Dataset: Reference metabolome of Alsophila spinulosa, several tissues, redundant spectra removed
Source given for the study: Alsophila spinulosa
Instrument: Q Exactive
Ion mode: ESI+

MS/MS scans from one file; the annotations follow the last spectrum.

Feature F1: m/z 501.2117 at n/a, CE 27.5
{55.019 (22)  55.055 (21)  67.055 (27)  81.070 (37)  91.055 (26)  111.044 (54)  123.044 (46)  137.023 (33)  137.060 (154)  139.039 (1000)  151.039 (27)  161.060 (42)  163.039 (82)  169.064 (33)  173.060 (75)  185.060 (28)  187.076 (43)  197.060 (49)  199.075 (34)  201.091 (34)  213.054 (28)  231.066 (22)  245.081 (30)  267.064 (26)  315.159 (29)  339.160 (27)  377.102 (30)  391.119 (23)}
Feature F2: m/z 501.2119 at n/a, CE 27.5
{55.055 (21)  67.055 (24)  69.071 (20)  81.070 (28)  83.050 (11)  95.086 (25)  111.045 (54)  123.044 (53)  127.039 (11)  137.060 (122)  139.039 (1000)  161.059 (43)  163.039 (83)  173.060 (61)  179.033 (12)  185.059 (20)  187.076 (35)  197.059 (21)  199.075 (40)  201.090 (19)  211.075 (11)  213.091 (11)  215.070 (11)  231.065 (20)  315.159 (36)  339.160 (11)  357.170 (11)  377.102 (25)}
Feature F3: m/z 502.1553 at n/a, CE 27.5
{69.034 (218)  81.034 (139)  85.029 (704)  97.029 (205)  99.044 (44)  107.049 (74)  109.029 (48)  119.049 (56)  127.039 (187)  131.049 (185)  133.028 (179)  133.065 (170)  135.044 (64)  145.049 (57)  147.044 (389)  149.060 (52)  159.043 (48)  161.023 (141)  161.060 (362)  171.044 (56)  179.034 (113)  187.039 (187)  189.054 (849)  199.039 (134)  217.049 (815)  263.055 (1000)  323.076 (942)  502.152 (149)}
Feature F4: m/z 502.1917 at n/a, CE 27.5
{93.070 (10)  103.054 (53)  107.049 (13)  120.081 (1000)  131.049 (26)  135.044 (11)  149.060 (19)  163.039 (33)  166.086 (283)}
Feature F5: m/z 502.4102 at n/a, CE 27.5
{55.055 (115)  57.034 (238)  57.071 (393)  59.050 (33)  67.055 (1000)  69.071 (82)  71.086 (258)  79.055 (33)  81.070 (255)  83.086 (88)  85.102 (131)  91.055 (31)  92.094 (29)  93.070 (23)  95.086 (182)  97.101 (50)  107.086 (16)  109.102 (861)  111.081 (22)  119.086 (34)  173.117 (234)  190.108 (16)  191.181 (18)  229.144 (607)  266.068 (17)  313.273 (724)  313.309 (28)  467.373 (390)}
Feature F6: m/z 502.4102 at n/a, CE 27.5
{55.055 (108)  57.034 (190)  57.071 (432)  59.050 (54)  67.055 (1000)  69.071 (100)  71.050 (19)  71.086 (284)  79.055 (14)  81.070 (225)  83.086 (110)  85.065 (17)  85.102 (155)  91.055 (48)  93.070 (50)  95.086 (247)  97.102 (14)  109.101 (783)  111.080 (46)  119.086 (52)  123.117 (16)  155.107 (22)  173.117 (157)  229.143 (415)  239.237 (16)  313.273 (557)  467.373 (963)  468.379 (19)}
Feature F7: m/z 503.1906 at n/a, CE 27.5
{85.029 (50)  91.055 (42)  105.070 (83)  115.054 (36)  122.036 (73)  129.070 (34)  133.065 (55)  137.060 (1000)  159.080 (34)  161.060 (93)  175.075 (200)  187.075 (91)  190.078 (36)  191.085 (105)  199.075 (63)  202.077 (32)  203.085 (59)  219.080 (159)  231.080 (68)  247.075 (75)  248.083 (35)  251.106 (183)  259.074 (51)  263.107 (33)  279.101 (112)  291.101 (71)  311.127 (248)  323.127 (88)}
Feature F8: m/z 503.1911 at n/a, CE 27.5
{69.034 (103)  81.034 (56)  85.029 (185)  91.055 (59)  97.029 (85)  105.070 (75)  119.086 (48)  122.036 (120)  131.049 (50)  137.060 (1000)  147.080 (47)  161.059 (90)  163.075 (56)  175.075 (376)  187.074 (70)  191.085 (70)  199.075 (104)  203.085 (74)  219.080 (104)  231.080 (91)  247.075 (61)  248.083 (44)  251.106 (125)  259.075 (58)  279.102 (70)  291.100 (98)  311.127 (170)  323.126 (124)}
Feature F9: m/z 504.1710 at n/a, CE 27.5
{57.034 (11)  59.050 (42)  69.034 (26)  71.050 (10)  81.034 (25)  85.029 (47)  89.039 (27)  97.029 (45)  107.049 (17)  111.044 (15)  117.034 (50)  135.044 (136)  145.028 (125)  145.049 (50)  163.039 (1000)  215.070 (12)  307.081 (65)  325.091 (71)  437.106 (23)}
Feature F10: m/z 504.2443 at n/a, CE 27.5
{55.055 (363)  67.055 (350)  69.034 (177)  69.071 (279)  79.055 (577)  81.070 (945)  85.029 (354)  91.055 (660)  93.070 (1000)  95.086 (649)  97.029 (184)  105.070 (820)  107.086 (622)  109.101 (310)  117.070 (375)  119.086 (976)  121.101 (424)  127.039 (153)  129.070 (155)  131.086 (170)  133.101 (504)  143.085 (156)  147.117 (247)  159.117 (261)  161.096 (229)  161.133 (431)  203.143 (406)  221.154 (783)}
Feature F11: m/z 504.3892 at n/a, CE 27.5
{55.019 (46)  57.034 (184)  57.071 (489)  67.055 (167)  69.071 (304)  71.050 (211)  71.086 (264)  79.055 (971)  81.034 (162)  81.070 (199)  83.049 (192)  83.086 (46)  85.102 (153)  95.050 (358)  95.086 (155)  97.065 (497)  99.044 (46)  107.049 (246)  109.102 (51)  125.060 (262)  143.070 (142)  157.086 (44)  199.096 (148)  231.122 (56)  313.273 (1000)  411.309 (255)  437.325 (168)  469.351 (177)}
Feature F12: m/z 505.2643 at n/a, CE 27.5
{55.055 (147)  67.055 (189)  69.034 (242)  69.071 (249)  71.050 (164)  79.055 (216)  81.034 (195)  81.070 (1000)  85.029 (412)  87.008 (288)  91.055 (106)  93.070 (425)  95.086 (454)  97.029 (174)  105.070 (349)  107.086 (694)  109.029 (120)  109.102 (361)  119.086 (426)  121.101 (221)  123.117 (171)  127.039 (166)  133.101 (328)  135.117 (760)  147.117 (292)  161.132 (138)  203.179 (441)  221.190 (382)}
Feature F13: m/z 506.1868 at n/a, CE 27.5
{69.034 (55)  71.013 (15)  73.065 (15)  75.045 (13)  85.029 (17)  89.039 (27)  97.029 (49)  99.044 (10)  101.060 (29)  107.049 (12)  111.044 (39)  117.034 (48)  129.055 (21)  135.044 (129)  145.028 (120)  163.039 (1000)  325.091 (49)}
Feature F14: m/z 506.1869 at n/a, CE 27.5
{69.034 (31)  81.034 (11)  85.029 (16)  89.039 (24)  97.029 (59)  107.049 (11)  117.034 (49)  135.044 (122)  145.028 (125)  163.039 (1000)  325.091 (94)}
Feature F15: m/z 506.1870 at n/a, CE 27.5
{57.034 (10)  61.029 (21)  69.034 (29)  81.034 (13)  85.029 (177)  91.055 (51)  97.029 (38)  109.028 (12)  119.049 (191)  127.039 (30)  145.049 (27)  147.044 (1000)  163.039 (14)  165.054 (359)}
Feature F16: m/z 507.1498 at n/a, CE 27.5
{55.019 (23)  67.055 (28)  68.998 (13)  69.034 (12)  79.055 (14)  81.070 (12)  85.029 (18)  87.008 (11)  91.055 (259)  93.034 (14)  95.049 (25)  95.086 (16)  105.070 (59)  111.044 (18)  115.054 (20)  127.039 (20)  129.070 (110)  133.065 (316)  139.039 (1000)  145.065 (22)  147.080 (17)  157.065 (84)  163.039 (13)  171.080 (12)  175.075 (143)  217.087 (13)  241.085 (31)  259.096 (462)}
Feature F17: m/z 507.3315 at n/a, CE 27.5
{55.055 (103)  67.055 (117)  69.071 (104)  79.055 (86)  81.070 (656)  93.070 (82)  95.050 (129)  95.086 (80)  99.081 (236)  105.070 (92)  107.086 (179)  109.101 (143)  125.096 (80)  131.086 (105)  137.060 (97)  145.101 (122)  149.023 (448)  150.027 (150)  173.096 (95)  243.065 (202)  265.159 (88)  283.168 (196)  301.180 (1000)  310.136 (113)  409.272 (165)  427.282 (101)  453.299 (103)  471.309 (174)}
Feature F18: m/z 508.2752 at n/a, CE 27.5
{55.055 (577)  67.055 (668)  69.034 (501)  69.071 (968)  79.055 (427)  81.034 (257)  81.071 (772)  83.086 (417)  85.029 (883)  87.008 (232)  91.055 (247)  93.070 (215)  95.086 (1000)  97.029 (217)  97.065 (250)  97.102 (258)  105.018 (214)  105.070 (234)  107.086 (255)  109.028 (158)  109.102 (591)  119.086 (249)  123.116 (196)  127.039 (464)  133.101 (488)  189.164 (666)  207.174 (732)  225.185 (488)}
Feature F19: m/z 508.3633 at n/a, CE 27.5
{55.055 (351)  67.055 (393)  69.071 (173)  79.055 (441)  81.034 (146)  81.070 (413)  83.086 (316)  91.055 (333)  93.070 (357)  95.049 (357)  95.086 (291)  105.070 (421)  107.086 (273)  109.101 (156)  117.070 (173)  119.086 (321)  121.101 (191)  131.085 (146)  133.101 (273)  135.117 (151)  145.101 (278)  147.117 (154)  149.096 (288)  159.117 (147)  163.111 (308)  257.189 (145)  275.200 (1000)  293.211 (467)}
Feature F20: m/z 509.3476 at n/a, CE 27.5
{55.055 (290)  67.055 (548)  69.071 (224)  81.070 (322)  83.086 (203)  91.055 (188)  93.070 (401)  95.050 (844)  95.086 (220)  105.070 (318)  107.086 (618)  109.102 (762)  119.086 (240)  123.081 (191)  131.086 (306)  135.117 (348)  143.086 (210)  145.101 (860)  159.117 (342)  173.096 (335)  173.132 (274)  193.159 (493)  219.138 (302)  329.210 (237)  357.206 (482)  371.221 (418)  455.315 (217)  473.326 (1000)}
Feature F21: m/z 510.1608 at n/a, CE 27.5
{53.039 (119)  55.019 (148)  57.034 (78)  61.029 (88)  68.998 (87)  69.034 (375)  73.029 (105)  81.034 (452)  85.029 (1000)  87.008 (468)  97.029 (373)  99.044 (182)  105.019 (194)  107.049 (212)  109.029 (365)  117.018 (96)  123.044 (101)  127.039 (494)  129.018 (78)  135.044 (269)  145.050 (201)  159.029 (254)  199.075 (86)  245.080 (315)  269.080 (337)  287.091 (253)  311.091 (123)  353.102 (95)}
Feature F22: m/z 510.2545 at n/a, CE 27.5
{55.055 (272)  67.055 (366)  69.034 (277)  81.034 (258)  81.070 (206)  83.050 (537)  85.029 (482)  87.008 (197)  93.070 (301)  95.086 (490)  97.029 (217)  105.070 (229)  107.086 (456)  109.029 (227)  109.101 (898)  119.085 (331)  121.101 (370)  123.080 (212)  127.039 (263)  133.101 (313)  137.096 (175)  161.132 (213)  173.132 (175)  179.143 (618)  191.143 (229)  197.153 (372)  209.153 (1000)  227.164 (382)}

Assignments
F1 (501.2117): Composition C27H33O9+; not identified further. (p = 0.97).
Peak assignments: 197.060 C13H9O2+; 187.076 C12H11O2+; 173.060 C11H9O2+; 163.039 C9H7O3+; 161.060 C10H9O2+; 139.039 C7H7O3+; 137.060 C8H9O2+; 123.044 C7H7O2+; 111.044 C6H7O2+
F2 (501.2119): Composition C27H33O9+; not identified further.
Peak assignments: 199.075 C13H11O2+; 173.060 C11H9O2+; 163.039 C9H7O3+; 161.059 C10H9O2+; 139.039 C7H7O3+; 137.060 C8H9O2+; 123.044 C7H7O2+; 111.045 C6H7O2+
F3 (502.1553): C21H28NO13+; most likely C21H24O13 as [M+NH4]+. No structure assigned. Class: Organooxygen compounds.
Peak assignments: 502.152 C21H28NO13+ (precursor); 323.076 C15H15O8+; 263.055 C13H11O6+; 217.049 C12H9O4+; 199.039 C12H7O3+; 189.054 C11H9O3+; 187.039 C11H7O3+; 179.034 C9H7O4+; 171.044 C11H7O2+; 161.060 C10H9O2+; 161.023 C9H5O3+; 159.043 C10H7O2+; 149.060 C9H9O2+; 147.044 C9H7O2+; 145.049 C6H9O4+; 135.044 C8H7O2+; 133.065 C9H9O+; 133.028 C8H5O2+; 131.049 C9H7O+; 127.039 C6H7O3+; 119.049 C8H7O+; 109.029 C6H5O2+; 107.049 C7H7O+; 99.044 C5H7O2+; 97.029 C5H5O2+; 85.029 C4H5O2+; 81.034 C5H5O+; 69.034 C4H5O+
Structure candidates for C21H24O13 [M+NH4]+, most likely first: 0.07 O=C1CC(c2ccc(O)cc2)C2(O1)C(=O)OC1C(OC3OC(CO)C(O)C(O)C3O)COC12O; 0.04 O=C1CC(c2ccc(O)cc2)C2(O1)C(=O)OC1C(O)COC12OC1OC(CO)C(O)C(O)C1O; 0.89 other
F4 (502.1917): Tentative composition C22H32NO12+.
Peak assignments: 166.086 C9H12NO2+; 120.081 C8H10N+; 103.054 C8H7+
F5 (502.4102): Tentative composition C28H56NO6+.
Peak assignments: 467.373 C28H51O5+; 313.273 C19H37O3+; 229.144 C12H21O4+; 173.117 C9H17O3+; 109.102 C8H13+; 97.101 C7H13+; 95.086 C7H11+; 85.102 C6H13+; 83.086 C6H11+; 81.070 C6H9+; 71.086 C5H11+; 69.071 C5H9+; 67.055 C5H7+; 57.071 C4H9+; 57.034 C3H5O+; 55.055 C4H7+
F6 (502.4102): Tentative composition C28H56NO6+.
Peak assignments: 467.373 C28H51O5+; 313.273 C19H37O3+; 229.143 C12H21O4+; 173.117 C9H17O3+; 119.086 C9H11+; 111.080 C7H11O+; 109.101 C8H13+; 95.086 C7H11+; 93.070 C7H9+; 91.055 C7H7+; 85.102 C6H13+; 83.086 C6H11+; 81.070 C6H9+; 71.086 C5H11+; 69.071 C5H9+; 67.055 C5H7+; 59.050 C3H7O+; 57.071 C4H9+; 57.034 C3H5O+; 55.055 C4H7+
F7 (503.1906): Putatively Dehydrodiconiferyl alcohol 4-O-beta-D-glucopyranoside (C26H32O11, [M+H-H2O]+): COc1cc(C2Oc3c(OC)cc(C=CCO)cc3C2CO)ccc1OC1OC(CO)C(O)C(O)C1O A positional isomer or stereoisomer could give the same spectrum.
Peak assignments: 323.127 C20H19O4+; 311.127 C19H19O4+; 291.101 C19H15O3+; 279.101 C18H15O3+; 263.107 C18H15O2+; 251.106 C17H15O2+; 247.075 C17H11O2+; 231.080 C17H11O+; 219.080 C16H11O+; 203.085 C16H11+; 199.075 C13H11O2+; 191.085 C15H11+; 187.075 C12H11O2+; 175.075 C11H11O2+; 161.060 C10H9O2+; 159.080 C11H11O+; 137.060 C8H9O2+; 133.065 C9H9O+; 129.070 C10H9+; 105.070 C8H9+; 85.029 C4H5O2+
F8 (503.1911): Composition C26H31O10+; not identified further. (p = 1.00).
Peak assignments: 311.127 C19H19O4+; 279.102 C18H15O3+; 259.075 C18H11O2+; 247.075 C17H11O2+; 231.080 C17H11O+; 199.075 C13H11O2+; 191.085 C15H11+; 175.075 C11H11O2+; 163.075 C10H11O2+; 161.059 C10H9O2+; 147.080 C10H11O+; 137.060 C8H9O2+; 131.049 C9H7O+; 122.036 C7H6O2+•; 119.086 C9H11+; 105.070 C8H9+; 97.029 C5H5O2+; 91.055 C7H7+; 85.029 C4H5O2+; 81.034 C5H5O+; 69.034 C4H5O+
F9 (504.1710): Level 3: related to the [M+NH4]+ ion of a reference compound, O=C(C=Cc1ccc(O)c(O)c1)OC1C(O)C=CC(OC2OC(CO)C(O)C(O)C2O)C1O, with +O (+15.9949 Da). (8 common, 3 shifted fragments) Ion C21H30NO13+, neutral C21H26O13. Reads as an extra oxygen (hydroxylated or oxidized form). Treat the relationship as a lead only.
Peak assignments: 325.091 C15H17O8+; 307.081 C15H15O7+; 163.039 C9H7O3+; 145.028 C9H5O2+; 135.044 C8H7O2+; 117.034 C8H5O+; 111.044 C6H7O2+; 107.049 C7H7O+; 97.029 C5H5O2+; 89.039 C7H5+; 85.029 C4H5O2+; 81.034 C5H5O+; 71.050 C4H7O+; 69.034 C4H5O+
F10 (504.2443): C23H38NO11+; most likely C23H34O11 as [M+NH4]+. No structure assigned.
Peak assignments: 221.154 C14H21O2+; 203.143 C14H19O+; 161.133 C12H17+; 161.096 C11H13O+; 159.117 C12H15+; 147.117 C11H15+; 143.085 C11H11+; 133.101 C10H13+; 131.086 C10H11+; 129.070 C10H9+; 127.039 C6H7O3+; 121.101 C9H13+; 119.086 C9H11+; 117.070 C9H9+; 109.101 C8H13+; 107.086 C8H11+; 105.070 C8H9+; 97.029 C5H5O2+; 95.086 C7H11+; 93.070 C7H9+; 91.055 C7H7+; 85.029 C4H5O2+; 81.070 C6H9+; 79.055 C6H7+; 69.071 C5H9+; 69.034 C4H5O+; 67.055 C5H7+; 55.055 C4H7+
F11 (504.3892): C27H54NO7+; most likely C27H50O7 as [M+NH4]+. No structure assigned.
Peak assignments: 469.351 C27H49O6+; 313.273 C19H37O3+; 231.122 C11H19O5+; 199.096 C10H15O4+; 157.086 C8H13O3+; 143.070 C7H11O3+; 125.060 C7H9O2+; 109.102 C8H13+; 107.049 C7H7O+; 99.044 C5H7O2+; 97.065 C6H9O+; 95.086 C7H11+; 95.050 C6H7O+; 85.102 C6H13+; 83.086 C6H11+; 83.049 C5H7O+; 81.070 C6H9+; 81.034 C5H5O+; 79.055 C6H7+; 71.086 C5H11+; 71.050 C4H7O+; 69.071 C5H9+; 67.055 C5H7+; 57.071 C4H9+; 57.034 C3H5O+; 55.019 C3H3O+
F12 (505.2643): Composition C24H41O11+; not identified further.
Peak assignments: 221.190 C15H25O+; 203.179 C15H23+; 161.132 C12H17+; 147.117 C11H15+; 135.117 C10H15+; 133.101 C10H13+; 127.039 C6H7O3+; 123.117 C9H15+; 121.101 C9H13+; 119.086 C9H11+; 109.102 C8H13+; 109.029 C6H5O2+; 107.086 C8H11+; 105.070 C8H9+; 97.029 C5H5O2+; 95.086 C7H11+; 93.070 C7H9+; 91.055 C7H7+; 87.008 C3H3O3+; 85.029 C4H5O2+; 81.070 C6H9+; 81.034 C5H5O+; 79.055 C6H7+; 71.050 C4H7O+; 69.071 C5H9+; 69.034 C4H5O+; 67.055 C5H7+; 55.055 C4H7+
F13 (506.1868): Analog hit: a known compound | CC1=C2C(OC3OC(CO)C(O)C(O)C3O)OC=CC2(OC2OC(C)C(O)C(O)C2O)C(=O)C1 | [M+NH4]+ | delta -2.0157 | -H2. (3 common, 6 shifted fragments) That gives C21H28O13 ([M+NH4]+). Treat the relationship as a lead only.
Peak assignments: 163.039 C9H7O3+; 145.028 C9H5O2+; 135.044 C8H7O2+; 129.055 C6H9O3+; 117.034 C8H5O+; 111.044 C6H7O2+; 107.049 C7H7O+; 101.060 C5H9O2+; 99.044 C5H7O2+; 85.029 C4H5O2+; 69.034 C4H5O+
F14 (506.1869): C21H32NO13+; most likely C21H28O13 as [M+NH4]+. No structure assigned.
Peak assignments: 325.091 C15H17O8+; 163.039 C9H7O3+; 145.028 C9H5O2+; 135.044 C8H7O2+; 117.034 C8H5O+; 97.029 C5H5O2+
F15 (506.1870): C21H32NO13+; most likely C21H28O13 as [M+NH4]+. No structure assigned. Class: Cinnamic acids and derivatives.
Peak assignments: 165.054 C9H9O3+; 147.044 C9H7O2+; 119.049 C8H7O+; 91.055 C7H7+; 85.029 C4H5O2+
Structure candidates for C21H28O13 [M+NH4]+, most likely first: 0.20 O=C(C=Cc1ccc(OC2OC(CO)C(O)C(O)C2O)cc1)OC1OC(CO)C(O)C(O)C1O (in silico); 0.80 other
F16 (507.1498): Composition C24H27O12+; not identified further. (p = 0.99).
Peak assignments: 259.096 C15H15O4+; 175.075 C11H11O2+; 157.065 C11H9O+; 139.039 C7H7O3+; 133.065 C9H9O+; 129.070 C10H9+; 105.070 C8H9+; 91.055 C7H7+
F17 (507.3315): Composition C29H47O7+; not identified further. Class: Steroids and steroid derivatives.
Peak assignments: 471.309 C29H43O5+; 453.299 C29H41O4+; 301.180 C19H25O3+; 265.159 C19H21O+; 243.065 C14H11O4+; 173.096 C12H13O+; 149.023 C8H5O3+; 145.101 C11H13+; 137.060 C8H9O2+; 131.086 C10H11+; 125.096 C8H13O+; 109.101 C8H13+; 107.086 C8H11+; 105.070 C8H9+; 99.081 C6H11O+; 95.086 C7H11+; 95.050 C6H7O+; 93.070 C7H9+; 81.070 C6H9+; 79.055 C6H7+; 69.071 C5H9+; 67.055 C5H7+; 55.055 C4H7+
F18 (508.2752): C23H42NO11+; most likely C23H38O11 as [M+NH4]+. No structure assigned.
Peak assignments: 225.185 C14H25O2+; 207.174 C14H23O+; 189.164 C14H21+; 133.101 C10H13+; 127.039 C6H7O3+; 123.116 C9H15+; 119.086 C9H11+; 109.102 C8H13+; 109.028 C6H5O2+; 107.086 C8H11+; 105.070 C8H9+; 105.018 C3H5O4+; 97.102 C7H13+; 97.065 C6H9O+; 97.029 C5H5O2+; 95.086 C7H11+; 93.070 C7H9+; 91.055 C7H7+; 87.008 C3H3O3+; 85.029 C4H5O2+; 83.086 C6H11+; 81.071 C6H9+; 81.034 C5H5O+; 79.055 C6H7+; 69.071 C5H9+; 69.034 C4H5O+; 67.055 C5H7+; 55.055 C4H7+
F19 (508.3633): Tentative composition C29H50NO6+. (p = 0.89).
Peak assignments: 293.211 C18H29O3+; 275.200 C18H27O2+; 163.111 C11H15O+; 159.117 C12H15+; 149.096 C10H13O+; 147.117 C11H15+; 145.101 C11H13+; 135.117 C10H15+; 133.101 C10H13+; 131.085 C10H11+; 121.101 C9H13+; 119.086 C9H11+; 117.070 C9H9+; 109.101 C8H13+; 107.086 C8H11+; 105.070 C8H9+; 95.086 C7H11+; 95.049 C6H7O+; 93.070 C7H9+; 91.055 C7H7+; 83.086 C6H11+; 81.070 C6H9+; 81.034 C5H5O+; 79.055 C6H7+; 69.071 C5H9+; 67.055 C5H7+; 55.055 C4H7+
F20 (509.3476): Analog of Makisteron-A (CC(CC(O)C(C)(O)C1CCC2(O)C3=CC(=O)C4CC(O)C(O)CC4(C)C3CCC12C)C(C)(C)O); mass difference +14.0157, +CH2. 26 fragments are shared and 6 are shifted. That gives C29H48O7 ([M+H]+). Most simply one more CH2 (methylated form or homolog), position undetermined. The formula is firmer than the structure.
Peak assignments: 473.326 C29H45O5+; 455.315 C29H43O4+; 219.138 C14H19O2+; 193.159 C13H21O+; 173.132 C13H17+; 173.096 C12H13O+; 159.117 C12H15+; 145.101 C11H13+; 143.086 C11H11+; 135.117 C10H15+; 131.086 C10H11+; 123.081 C8H11O+; 119.086 C9H11+; 109.102 C8H13+; 107.086 C8H11+; 105.070 C8H9+; 95.086 C7H11+; 95.050 C6H7O+; 93.070 C7H9+; 83.086 C6H11+; 81.070 C6H9+; 69.071 C5H9+; 67.055 C5H7+; 55.055 C4H7+
F21 (510.1608): C23H28NO12+; most likely C23H24O12 as [M+NH4]+. No structure assigned.
Peak assignments: 353.102 C20H17O6+; 311.091 C18H15O5+; 287.091 C16H15O5+; 269.080 C16H13O4+; 245.080 C14H13O4+; 199.075 C13H11O2+; 159.029 C6H7O5+; 145.050 C6H9O4+; 135.044 C8H7O2+; 129.018 C5H5O4+; 127.039 C6H7O3+; 123.044 C7H7O2+; 117.018 C4H5O4+; 109.029 C6H5O2+; 107.049 C7H7O+; 105.019 C3H5O4+; 99.044 C5H7O2+; 97.029 C5H5O2+; 87.008 C3H3O3+; 85.029 C4H5O2+; 81.034 C5H5O+; 73.029 C3H5O2+; 69.034 C4H5O+; 68.998 C3HO2+; 61.029 C2H5O2+; 57.034 C3H5O+; 55.019 C3H3O+; 53.039 C4H5+
Structure candidates for C23H24O12 [M+NH4]+, most likely first: 0.13 O=C(O)CC(=O)OCC1OC(Oc2cc(O)cc(C=Cc3ccc(O)c(O)c3)c2)C(O)C(O)C1O (in silico); 0.87 other
F22 (510.2545): C22H40NO12+; most likely C22H36O12 as [M+NH4]+. No structure assigned.
Peak assignments: 227.164 C13H23O3+; 209.153 C13H21O2+; 197.153 C12H21O2+; 191.143 C13H19O+; 179.143 C12H19O+; 173.132 C13H17+; 161.132 C12H17+; 137.096 C9H13O+; 133.101 C10H13+; 127.039 C6H7O3+; 123.080 C8H11O+; 121.101 C9H13+; 119.085 C9H11+; 109.101 C8H13+; 109.029 C6H5O2+; 107.086 C8H11+; 105.070 C8H9+; 97.029 C5H5O2+; 95.086 C7H11+; 93.070 C7H9+; 87.008 C3H3O3+; 85.029 C4H5O2+; 83.050 C5H7O+; 81.070 C6H9+; 81.034 C5H5O+; 69.034 C4H5O+; 67.055 C5H7+; 55.055 C4H7+
